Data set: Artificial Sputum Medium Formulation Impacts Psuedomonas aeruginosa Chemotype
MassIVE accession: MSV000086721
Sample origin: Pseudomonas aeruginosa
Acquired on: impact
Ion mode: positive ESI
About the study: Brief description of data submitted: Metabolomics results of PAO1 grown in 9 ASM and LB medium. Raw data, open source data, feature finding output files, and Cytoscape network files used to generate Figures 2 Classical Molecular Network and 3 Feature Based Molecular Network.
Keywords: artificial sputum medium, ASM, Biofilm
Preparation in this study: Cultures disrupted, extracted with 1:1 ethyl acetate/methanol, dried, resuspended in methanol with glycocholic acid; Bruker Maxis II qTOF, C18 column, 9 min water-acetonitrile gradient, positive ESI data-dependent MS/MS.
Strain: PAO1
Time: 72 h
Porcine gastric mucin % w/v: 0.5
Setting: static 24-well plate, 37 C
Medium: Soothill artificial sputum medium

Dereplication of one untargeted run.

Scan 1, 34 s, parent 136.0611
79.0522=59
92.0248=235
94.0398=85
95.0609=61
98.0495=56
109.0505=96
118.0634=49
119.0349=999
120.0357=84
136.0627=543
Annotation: Ion formula C5H6N5+; adduct and structure open. Likely class: Imidazopyrimidines. Estimated probability 1.00.

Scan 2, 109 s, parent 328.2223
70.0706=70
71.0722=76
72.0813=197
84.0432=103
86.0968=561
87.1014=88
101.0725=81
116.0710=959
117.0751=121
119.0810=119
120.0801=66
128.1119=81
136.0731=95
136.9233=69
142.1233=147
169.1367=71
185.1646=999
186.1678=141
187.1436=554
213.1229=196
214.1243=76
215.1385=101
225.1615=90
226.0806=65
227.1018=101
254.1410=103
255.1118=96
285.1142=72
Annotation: Ion C16H30N3O4+, likely [M+H]+ of C16H29N3O4; structure open. Estimated probability 0.99.
Candidates for C16H29N3O4 [M+H]+, with the chance of each: Leu-Val-Pro, CC(C)CC(N)C(=O)NC(C(=O)N1CCCC1C(=O)O)C(C)C: 6%; Ile-Val-Pro, CCC(C)C(N)C(=O)NC(C(=O)N1CCCC1C(=O)O)C(C)C: 5%; Val-Ile-Pro, CCC(C)C(NC(=O)C(N)C(C)C)C(=O)N1CCCC1C(=O)O: 3%; none of these: 86%

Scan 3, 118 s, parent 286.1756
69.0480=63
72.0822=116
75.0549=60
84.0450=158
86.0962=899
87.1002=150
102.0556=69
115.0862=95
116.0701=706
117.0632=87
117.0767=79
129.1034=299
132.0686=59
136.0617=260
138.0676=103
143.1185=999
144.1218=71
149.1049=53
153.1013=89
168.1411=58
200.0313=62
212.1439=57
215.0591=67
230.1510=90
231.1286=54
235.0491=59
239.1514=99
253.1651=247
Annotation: Ion C13H24N3O4+, likely [M+H]+ of C13H23N3O4; structure open. Estimated probability 0.96.
Candidates for C13H23N3O4 [M+H]+, with the chance of each: Gly-Ile-Pro, CCC(C)C(NC(=O)CN)C(=O)N1CCCC1C(=O)O: 7%; Gly-Leu-Pro, CC(C)CC(NC(=O)CN)C(=O)N1CCCC1C(=O)O: 6%; none of these: 87%

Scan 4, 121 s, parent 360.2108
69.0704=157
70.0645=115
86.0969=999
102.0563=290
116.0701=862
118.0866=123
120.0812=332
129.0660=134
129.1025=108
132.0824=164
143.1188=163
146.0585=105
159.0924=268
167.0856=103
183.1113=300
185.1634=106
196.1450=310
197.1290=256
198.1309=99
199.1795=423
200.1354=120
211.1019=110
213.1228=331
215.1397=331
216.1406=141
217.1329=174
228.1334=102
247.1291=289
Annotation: Ion C16H30N3O6+, likely [M+H]+ of C16H29N3O6; structure open. Estimated probability 0.94.

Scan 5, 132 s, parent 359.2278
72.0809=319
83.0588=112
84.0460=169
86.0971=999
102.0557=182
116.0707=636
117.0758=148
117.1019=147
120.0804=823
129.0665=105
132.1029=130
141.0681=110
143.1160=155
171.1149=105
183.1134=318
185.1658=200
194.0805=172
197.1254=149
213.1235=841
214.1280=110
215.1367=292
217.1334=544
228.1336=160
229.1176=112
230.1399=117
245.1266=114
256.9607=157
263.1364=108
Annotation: Main product ions: 213.1235 C10H17N2O3+, 86.0971 C5H12N+. Ion C16H31N4O5+, likely [M+H]+ of C16H30N4O5; structure open. Estimated probability 0.91.

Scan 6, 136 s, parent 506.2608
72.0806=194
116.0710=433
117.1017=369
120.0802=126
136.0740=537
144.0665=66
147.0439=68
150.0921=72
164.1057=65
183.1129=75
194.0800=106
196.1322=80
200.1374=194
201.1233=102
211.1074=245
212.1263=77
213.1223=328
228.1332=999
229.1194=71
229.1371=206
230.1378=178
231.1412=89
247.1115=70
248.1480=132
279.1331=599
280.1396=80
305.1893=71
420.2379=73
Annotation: Main product ions: 279.1331 C14H19N2O4+, 228.1332 C10H18N3O3+, 116.0710 C5H10NO2+. Ion C24H36N5O7+, likely [M+H]+ of C24H35N5O7; structure open. Estimated probability 0.93.
Candidates for C24H35N5O7 [M+H]+, with the chance of each: CC(C)C(N)C(=O)NC(CCC(N)=O)C(=O)NC(Cc1ccc(O)cc1)C(=O)N1CCCC1C(=O)O (in silico): 22%; none of these: 78%

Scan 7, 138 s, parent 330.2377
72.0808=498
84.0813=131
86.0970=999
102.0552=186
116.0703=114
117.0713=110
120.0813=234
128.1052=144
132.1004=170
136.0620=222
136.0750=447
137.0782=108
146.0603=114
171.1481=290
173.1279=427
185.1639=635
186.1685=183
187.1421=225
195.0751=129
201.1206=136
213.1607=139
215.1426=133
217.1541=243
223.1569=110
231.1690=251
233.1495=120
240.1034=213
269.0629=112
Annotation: Ion C16H32N3O4+, likely [M+H]+ of C16H31N3O4; structure open. Estimated probability 0.99.
Candidates for C16H31N3O4 [M+H]+, with the chance of each: Leu-Val-Val, CC(C)CC(N)C(=O)NC(C(=O)NC(C(=O)O)C(C)C)C(C)C: 8%; Ile-Val-Val, CCC(C)C(N)C(=O)NC(C(=O)NC(C(=O)O)C(C)C)C(C)C: 4%; Val-Val-Ile, CCC(C)C(NC(=O)C(NC(=O)C(N)C(C)C)C(C)C)C(=O)O: 4%; Val-Leu-Val, CC(C)CC(NC(=O)C(N)C(C)C)C(=O)NC(C(=O)O)C(C)C: 4%; Val-Ile-Val, CCC(C)C(NC(=O)C(N)C(C)C)C(=O)NC(C(=O)O)C(C)C: 4%; none of these: 76%

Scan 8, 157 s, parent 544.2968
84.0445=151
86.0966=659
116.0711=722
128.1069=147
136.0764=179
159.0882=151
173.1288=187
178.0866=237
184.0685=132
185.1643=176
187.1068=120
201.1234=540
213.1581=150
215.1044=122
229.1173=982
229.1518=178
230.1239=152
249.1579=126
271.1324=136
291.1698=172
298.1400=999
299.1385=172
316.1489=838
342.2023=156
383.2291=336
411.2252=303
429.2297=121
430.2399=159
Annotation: Assigned ions: 316.1489 C13H22N3O6+, 298.1400 C13H20N3O5+, 229.1173 C10H17N2O4+, 201.1234 C9H17N2O3+, 116.0711 C5H10NO2+, 86.0966 C5H12N+. Ion C24H42N5O9+, likely [M+H]+ of C24H41N5O9; structure open. Likely class: Polypeptides. Estimated probability 0.91.
Candidates for C24H41N5O9 [M+H]+, with the chance of each: CCC(C)C(NC(=O)C(CC(=O)O)NC(=O)C(CO)NC(=O)C(N)CC(C)C)C(=O)N1CCCC1C(=O)O (in silico): 8%; CCC(C)C(NC(=O)C(N)CC(=O)O)C(=O)NC(CO)C(=O)NC(C(=O)N1CCCC1C(=O)O)C(C)CC (in silico): 3%; none of these: 89%

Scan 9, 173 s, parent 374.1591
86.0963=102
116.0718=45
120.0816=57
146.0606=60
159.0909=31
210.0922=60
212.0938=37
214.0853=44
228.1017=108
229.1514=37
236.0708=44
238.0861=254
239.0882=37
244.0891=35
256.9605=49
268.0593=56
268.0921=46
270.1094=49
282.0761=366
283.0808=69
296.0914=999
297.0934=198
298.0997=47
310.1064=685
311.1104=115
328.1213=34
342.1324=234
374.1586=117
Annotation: Peaks explained: 342.1324 C19H20NO5+, 310.1064 C18H16NO4+, 296.0914 C17H14NO4+, 238.0861 C15H12NO2+, 228.1017 C14H14NO2+, 86.0963 C5H12N+. Ion C20H24NO6+, likely [M+H]+ of C20H23NO6; structure open. Estimated probability 0.91.

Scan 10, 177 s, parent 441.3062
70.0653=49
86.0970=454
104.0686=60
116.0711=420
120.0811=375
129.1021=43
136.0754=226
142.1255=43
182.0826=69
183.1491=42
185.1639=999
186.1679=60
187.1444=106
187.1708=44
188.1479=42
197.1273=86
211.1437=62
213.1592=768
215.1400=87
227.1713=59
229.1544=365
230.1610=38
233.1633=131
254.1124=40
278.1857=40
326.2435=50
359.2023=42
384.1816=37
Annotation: Fragment formulas: 229.1544 C11H21N2O3+, 213.1592 C11H21N2O2+, 185.1639 C10H21N2O+, 120.0811 C8H10N+, 116.0711 C5H10NO2+, 86.0970 C5H12N+. Ion C22H41N4O5+, likely [M+H]+ of C22H40N4O5; structure open. Estimated probability 0.94.

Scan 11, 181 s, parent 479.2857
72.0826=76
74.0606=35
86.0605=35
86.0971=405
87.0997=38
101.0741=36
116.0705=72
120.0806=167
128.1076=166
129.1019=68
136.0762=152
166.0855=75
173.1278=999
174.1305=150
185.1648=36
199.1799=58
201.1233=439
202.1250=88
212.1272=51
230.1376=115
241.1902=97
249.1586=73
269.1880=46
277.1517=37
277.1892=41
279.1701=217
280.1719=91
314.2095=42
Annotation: Ion C24H39N4O6+, likely [M+H]+ of C24H38N4O6; structure open. Estimated probability 0.95.
Candidates for C24H38N4O6 [M+H]+, with the chance of each: CCC(C)C(NC(=O)C(NC(=O)C(N)C(C)O)C(C)C)C(=O)NC(Cc1ccccc1)C(=O)O (in silico): 14%; CC(C)CC(NC(=O)C(NC(=O)C(N)C(C)O)C(C)C)C(=O)NC(Cc1ccccc1)C(=O)O (in silico): 5%; none of these: 81%

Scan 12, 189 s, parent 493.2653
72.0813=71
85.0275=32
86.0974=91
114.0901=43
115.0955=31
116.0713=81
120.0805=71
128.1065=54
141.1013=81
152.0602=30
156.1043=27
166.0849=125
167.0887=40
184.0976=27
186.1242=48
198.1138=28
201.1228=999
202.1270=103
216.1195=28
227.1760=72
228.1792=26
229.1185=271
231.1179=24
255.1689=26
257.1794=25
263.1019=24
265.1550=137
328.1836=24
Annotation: Fragment formulas: 229.1185 C10H17N2O4+, 201.1228 C9H17N2O3+. Ion formula C24H37N4O7+; adduct and structure open. Estimated probability 0.94.

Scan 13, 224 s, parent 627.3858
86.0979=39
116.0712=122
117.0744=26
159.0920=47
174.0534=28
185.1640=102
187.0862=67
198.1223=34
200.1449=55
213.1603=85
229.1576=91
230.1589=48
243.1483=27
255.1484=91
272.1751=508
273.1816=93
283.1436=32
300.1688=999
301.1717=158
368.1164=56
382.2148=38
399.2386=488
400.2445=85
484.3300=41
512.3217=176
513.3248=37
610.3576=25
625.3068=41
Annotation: Ion C33H51N6O6+, likely [M+H]+ of C33H50N6O6; structure open. Estimated probability 0.93.

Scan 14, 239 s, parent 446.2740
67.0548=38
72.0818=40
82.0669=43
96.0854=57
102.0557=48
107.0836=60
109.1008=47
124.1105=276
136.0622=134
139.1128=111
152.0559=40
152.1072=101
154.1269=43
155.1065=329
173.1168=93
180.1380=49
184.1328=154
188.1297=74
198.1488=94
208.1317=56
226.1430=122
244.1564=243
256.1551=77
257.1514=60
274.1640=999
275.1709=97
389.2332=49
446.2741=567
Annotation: No confident match or formula.

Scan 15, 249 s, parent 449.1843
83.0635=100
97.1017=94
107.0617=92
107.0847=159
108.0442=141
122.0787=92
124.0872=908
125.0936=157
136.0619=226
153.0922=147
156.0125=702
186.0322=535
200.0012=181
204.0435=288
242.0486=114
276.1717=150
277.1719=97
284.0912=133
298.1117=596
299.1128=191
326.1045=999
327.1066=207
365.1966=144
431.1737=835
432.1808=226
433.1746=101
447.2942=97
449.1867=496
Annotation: Fragments: 326.1045 C15H20NO5S+, 124.0872 C6H10N3+. Ion C21H29N4O5S+, likely [M+H]+ of C21H28N4O5S; structure open. Estimated probability 0.91.
Candidates for C21H28N4O5S [M+H]+, with the chance of each: Cc1cc(C)nc(NS(=O)(=O)c2ccc(NC(=O)CCCCCCCC(=O)O)cc2)n1 (in silico): 20%; none of these: 80%

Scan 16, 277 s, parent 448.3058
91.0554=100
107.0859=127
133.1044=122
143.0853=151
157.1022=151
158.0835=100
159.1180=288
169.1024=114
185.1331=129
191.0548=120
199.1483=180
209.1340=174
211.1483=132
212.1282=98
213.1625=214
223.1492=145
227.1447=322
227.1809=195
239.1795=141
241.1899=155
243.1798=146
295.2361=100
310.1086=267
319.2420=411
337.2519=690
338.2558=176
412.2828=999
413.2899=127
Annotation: Peaks explained: 412.2828 C26H38NO3+, 337.2519 C24H33O+, 319.2420 C24H31+, 213.1625 C16H21+, 199.1483 C15H19+, 143.0853 C11H11+. glycocholic acid, CC(CCC(=O)NCC(=O)O)C1CCC2C3C(O)CC4CC(O)CCC4(C)C3CC(O)C12C or a close isomer (C26H43NO6, [M+H-H2O]+). Likely class: Steroids and steroid derivatives. Estimated probability 0.97.
Candidates for C26H43NO6 [M+H-H2O]+, with the chance of each: glycocholic acid, CC(CCC(=O)NCC(=O)O)C1CCC2C3C(O)CC4CC(O)CCC4(C)C3CC(O)C12C: 48%; CC(CCC(=O)NCC(=O)O)C1CCC2C3(O)CCC4CC(O)CCC4(C)C3CC(O)C12C: 8%; none of these: 44%

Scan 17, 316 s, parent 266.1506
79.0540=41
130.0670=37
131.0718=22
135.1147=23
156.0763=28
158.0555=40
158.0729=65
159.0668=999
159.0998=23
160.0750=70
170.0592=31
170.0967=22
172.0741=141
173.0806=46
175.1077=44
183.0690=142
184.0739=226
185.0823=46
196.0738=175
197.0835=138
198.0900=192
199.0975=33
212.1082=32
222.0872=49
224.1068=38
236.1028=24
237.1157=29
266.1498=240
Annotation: Best structure, with high confidence: HHQ, CCCCCCCc1cc(=O)c2ccccc2[nH]1 (C16H21NO, [M+Na]+). This ion alone may not settle the call. Estimated probability 0.93.

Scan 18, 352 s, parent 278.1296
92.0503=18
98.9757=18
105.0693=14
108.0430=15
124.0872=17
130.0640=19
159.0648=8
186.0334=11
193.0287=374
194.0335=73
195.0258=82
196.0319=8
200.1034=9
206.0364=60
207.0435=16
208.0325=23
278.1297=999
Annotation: Ion C16H21ClNO+, likely [M+H]+ of C16H20ClNO; structure open. Likely class: Quinolines and derivatives. Estimated probability 0.98.

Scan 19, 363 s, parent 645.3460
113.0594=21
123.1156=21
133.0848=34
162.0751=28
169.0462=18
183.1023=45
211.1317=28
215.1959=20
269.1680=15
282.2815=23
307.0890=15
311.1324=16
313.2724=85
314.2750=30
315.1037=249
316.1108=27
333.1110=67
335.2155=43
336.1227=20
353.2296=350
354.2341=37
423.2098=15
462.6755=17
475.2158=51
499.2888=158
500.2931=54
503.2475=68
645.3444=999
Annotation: Ion C30H54NaO13+, likely [M+Na]+ of C30H54O13; structure open. Estimated probability 0.93.
Candidates for C30H54O13 [M+Na]+, with the chance of each: CCCCCCCC(CC(=O)OC(CCCCC)CC(=O)O)OC1OC(C)C(O)C(O)C1OC1OC(C)C(O)C(O)C1O: 33%; CCCCCCC(CC(=O)O)OC(=O)CC(CCCCCC)OC1OC(C)C(O)C(O)C1OC1OC(C)C(O)C(O)C1O: 3%; none of these: 64%

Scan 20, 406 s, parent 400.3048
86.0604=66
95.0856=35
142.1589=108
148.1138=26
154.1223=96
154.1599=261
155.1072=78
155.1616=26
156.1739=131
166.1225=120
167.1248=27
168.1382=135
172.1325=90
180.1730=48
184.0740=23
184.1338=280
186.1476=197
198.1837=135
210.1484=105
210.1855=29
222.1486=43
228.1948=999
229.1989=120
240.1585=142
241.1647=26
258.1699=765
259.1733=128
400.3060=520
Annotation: Main product ions: 258.1699 C13H24NO4+, 228.1948 C13H26NO2+. Formula only (level 4): C22H41NO5, [M+H]+.

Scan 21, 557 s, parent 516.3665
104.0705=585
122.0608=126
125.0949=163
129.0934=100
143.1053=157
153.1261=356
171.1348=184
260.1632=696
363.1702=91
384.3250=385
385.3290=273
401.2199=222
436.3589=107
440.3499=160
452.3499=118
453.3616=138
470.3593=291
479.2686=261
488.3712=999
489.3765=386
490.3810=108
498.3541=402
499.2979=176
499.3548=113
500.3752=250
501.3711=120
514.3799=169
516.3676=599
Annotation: Level 4: C31H50NO5+.

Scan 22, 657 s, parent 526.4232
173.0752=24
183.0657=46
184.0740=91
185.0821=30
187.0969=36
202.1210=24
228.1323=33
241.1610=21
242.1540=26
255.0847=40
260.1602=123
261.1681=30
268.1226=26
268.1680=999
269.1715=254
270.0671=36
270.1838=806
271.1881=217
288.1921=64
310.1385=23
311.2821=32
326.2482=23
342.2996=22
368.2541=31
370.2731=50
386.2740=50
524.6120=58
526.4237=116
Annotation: Not annotated.

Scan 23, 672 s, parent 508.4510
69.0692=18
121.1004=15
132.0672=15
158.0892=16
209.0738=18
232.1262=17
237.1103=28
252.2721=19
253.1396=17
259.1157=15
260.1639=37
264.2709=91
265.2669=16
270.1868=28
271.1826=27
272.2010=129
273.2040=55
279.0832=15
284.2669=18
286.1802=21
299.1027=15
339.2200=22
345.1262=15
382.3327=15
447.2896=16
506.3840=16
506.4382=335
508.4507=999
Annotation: Unknown.

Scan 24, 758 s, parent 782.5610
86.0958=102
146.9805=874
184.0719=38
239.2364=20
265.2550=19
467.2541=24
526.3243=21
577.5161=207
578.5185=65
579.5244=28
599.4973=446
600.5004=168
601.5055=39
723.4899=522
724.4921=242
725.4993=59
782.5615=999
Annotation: Ion C42H82NNaO8P+, likely [M+Na]+ of C42H82NO8P; structure open. Likely class: Glycerophospholipids. Estimated probability 0.95.
